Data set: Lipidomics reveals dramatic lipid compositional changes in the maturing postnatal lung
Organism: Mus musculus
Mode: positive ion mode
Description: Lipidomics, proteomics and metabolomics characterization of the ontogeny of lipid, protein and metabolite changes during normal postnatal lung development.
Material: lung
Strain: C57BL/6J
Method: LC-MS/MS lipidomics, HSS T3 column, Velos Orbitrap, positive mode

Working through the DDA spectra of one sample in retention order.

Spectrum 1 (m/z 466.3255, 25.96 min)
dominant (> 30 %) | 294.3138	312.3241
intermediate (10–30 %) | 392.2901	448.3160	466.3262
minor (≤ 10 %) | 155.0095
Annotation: Likely formula C23H48NO6P ([M+H]+, ion C23H49NO6P+). Estimated probability 0.98.
Fragment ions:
155.0095: C3H8O5P+
294.3138: C20H40N+ loss of C3H9O6P
312.3241: C20H42NO+ loss of C3H7O5P
392.2901: C20H43NO4P+ loss of C3H6O2
448.3160: C23H47NO5P+ loss of H2O
466.3262: C23H49NO6P+ (precursor)

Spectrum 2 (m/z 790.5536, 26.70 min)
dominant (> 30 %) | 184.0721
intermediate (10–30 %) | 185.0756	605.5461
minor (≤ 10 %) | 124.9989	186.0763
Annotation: Likely formula C42H80NO10P ([M+H]+, ion C42H81NO10P+). Class: Glycerophospholipids. Estimated probability 0.93.
Fragment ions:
184.0721: C5H15NO4P+
605.5461: C39H73O4+ loss of C3H8NO6P

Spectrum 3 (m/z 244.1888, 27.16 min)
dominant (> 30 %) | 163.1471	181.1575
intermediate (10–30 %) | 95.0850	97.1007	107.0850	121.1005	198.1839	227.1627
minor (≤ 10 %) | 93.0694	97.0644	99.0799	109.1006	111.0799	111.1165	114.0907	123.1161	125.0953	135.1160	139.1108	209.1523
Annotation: Composition C13H26NO3+; not identified further. Estimated probability 1.00.
Fragment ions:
95.0850: C7H11+ loss of C6H15NO3
97.0644: C6H9O+ loss of C7H17NO2
97.1007: C7H13+ loss of C6H13NO3
107.0850: C8H11+ loss of C5H15NO3
109.1006: C8H13+ loss of C5H13NO3
111.0799: C7H11O+ loss of C6H15NO2
111.1165: C8H15+ loss of C5H11NO3
121.1005: C9H13+ loss of C4H13NO3
123.1161: C9H15+ loss of C4H11NO3
125.0953: C8H13O+ loss of C5H13NO2
163.1471: C12H19+ loss of CH7NO3
181.1575: C12H21O+ loss of CH5NO2
198.1839: C12H24NO+ loss of CH2O2
227.1627: C13H23O3+ loss of NH3

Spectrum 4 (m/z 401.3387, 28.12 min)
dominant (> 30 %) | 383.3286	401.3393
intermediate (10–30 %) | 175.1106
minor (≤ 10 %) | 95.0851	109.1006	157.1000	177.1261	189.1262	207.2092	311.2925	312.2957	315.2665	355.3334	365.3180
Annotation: Composition C27H45O2+; not identified further. Class: Steroids and steroid derivatives. Estimated probability 1.00.
Fragment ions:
95.0851: C7H11+
175.1106: C12H15O+
177.1261: C12H17O+
365.3180: C27H41+ loss of 2 H2O
383.3286: C27H43O+ loss of H2O
401.3393: C27H45O2+ (precursor)

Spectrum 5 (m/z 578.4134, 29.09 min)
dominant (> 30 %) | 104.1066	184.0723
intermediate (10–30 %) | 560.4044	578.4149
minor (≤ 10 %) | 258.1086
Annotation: Fragments are those of a lysophosphatidylcholine. Mass fits LPC 22:1, C30H60NO7P, as [M+H]+.
Fragment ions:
104.1066: C5H14NO+
184.0723: C5H15NO4P+
560.4044: C30H59NO6P+ loss of H2O
578.4149: C30H61NO7P+ (precursor)

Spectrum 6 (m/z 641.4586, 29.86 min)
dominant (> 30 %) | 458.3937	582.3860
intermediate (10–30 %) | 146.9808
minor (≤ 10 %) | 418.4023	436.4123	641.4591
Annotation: Likely formula C33H67N2O6P ([M+Na]+, ion C33H67N2NaO6P+). Class: Sphingolipids. Estimated probability 0.98.
Fragment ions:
146.9808: C2H5NaO4P+
458.3937: C28H53NNaO2+ loss of C5H14NO4P
582.3860: C30H58NNaO6P+ loss of C3H9N
641.4591: C33H67N2NaO6P+ (precursor)

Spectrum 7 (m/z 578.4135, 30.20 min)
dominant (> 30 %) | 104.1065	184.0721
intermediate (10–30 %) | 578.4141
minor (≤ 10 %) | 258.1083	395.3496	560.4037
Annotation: Lipid: LPC 22:1 (C30H60NO7P, [M+H]+).
Fragment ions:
104.1065: C5H14NO+
184.0721: C5H15NO4P+
560.4037: C30H59NO6P+ loss of H2O
578.4141: C30H61NO7P+ (precursor)

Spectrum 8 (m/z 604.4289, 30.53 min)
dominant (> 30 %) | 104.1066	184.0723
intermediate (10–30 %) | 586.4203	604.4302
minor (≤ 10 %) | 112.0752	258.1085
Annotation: Lipid: LPC 24:2 (C32H62NO7P, [M+H]+).
Fragment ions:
104.1066: C5H14NO+
184.0723: C5H15NO4P+
586.4203: C32H61NO6P+ loss of H2O
604.4302: C32H63NO7P+ (precursor)

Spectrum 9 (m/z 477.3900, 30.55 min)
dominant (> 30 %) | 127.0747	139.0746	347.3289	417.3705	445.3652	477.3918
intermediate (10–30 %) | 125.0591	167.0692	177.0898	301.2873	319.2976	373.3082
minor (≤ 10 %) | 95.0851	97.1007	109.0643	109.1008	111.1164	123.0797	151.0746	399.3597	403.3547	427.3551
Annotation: Composition C30H53O4+; not identified further. Estimated probability 0.99.
Fragment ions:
95.0851: C7H11+
97.1007: C7H13+
109.0643: C7H9O+
109.1008: C8H13+
111.1164: C8H15+
123.0797: C8H11O+
125.0591: C7H9O2+
127.0747: C7H11O2+
139.0746: C8H11O2+
151.0746: C9H11O2+
167.0692: C9H11O3+
177.0898: C11H13O2+
301.2873: C22H37+ loss of C8H16O4
319.2976: C22H39O+ loss of C8H14O3
347.3289: C24H43O+ loss of C6H10O3
373.3082: C25H41O2+ loss of C5H12O2
399.3597: C28H47O+ loss of C2H6O3
403.3547: C27H47O2+ loss of C3H6O2
417.3705: C28H49O2+ loss of C2H4O2
427.3551: C29H47O2+ loss of CH6O2
445.3652: C29H49O3+ loss of CH4O
477.3918: C30H53O4+ (precursor)

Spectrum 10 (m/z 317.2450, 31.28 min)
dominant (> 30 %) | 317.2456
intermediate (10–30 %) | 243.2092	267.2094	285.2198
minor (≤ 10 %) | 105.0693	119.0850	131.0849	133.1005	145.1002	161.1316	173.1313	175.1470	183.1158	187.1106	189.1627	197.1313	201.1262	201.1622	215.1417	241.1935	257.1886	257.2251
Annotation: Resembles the [M+H]+ spectrum of FA 20:4 methyl ester (m/z 319.2632); the precursor differs by -H2. Likely C21H32O2, observed as [M+H]+. Probably two fewer hydrogens (one more ring or double bond); the site is not known. The formula is firmer than the structure.
Fragment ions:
105.0693: C8H9+
119.0850: C9H11+ loss of C12H22O2
131.0849: C10H11+ loss of C11H22O2
133.1005: C10H13+ loss of C11H20O2
145.1002: C11H13+ loss of C10H20O2
161.1316: C12H17+ loss of C9H16O2
173.1313: C13H17+ loss of C8H16O2
175.1470: C13H19+ loss of C8H14O2
187.1106: C13H15O+ loss of C8H18O
189.1627: C14H21+ loss of C7H12O2
201.1262: C14H17O+ loss of C7H16O
201.1622: C15H21+ loss of C6H12O2
215.1417: C15H19O+ loss of C6H14O
243.2092: C18H27+ loss of C3H6O2
257.1886: C18H25O+ loss of C3H8O
257.2251: C19H29+ loss of C2H4O2
267.2094: C20H27+ loss of CH6O2
285.2198: C20H29O+ loss of CH4O
317.2456: C21H33O2+ (precursor)

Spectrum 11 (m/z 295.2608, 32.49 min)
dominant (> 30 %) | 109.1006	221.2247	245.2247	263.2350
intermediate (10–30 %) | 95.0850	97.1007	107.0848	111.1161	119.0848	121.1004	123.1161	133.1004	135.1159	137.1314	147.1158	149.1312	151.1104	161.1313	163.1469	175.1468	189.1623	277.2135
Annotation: Composition C19H35O2+; not identified further. Class: Fatty Acyls. Estimated probability 1.00.
Fragment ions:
95.0850: C7H11+
97.1007: C7H13+ loss of C12H22O2
107.0848: C8H11+ loss of C11H24O2
109.1006: C8H13+ loss of C11H22O2
111.1161: C8H15+ loss of C11H20O2
119.0848: C9H11+ loss of C10H24O2
121.1004: C9H13+ loss of C10H22O2
123.1161: C9H15+ loss of C10H20O2
133.1004: C10H13+ loss of C9H22O2
135.1159: C10H15+ loss of C9H20O2
137.1314: C10H17+ loss of C9H18O2
147.1158: C11H15+ loss of C8H20O2
149.1312: C11H17+ loss of C8H18O2
151.1104: C10H15O+ loss of C9H20O
161.1313: C12H17+ loss of C7H18O2
163.1469: C12H19+ loss of C7H16O2
221.2247: C16H29+ loss of C3H6O2
245.2247: C18H29+ loss of CH6O2
263.2350: C18H31O+ loss of CH4O

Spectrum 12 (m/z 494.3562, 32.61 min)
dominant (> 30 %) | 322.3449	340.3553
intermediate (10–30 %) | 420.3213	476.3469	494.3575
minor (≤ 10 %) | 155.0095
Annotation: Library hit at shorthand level: LPE O-20:1 | C25H52NO6P | [M+H]+.
Fragment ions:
155.0095: C3H8O5P+
322.3449: C22H44N+ loss of C3H9O6P
476.3469: C25H51NO5P+ loss of H2O
494.3575: C25H53NO6P+ (precursor)
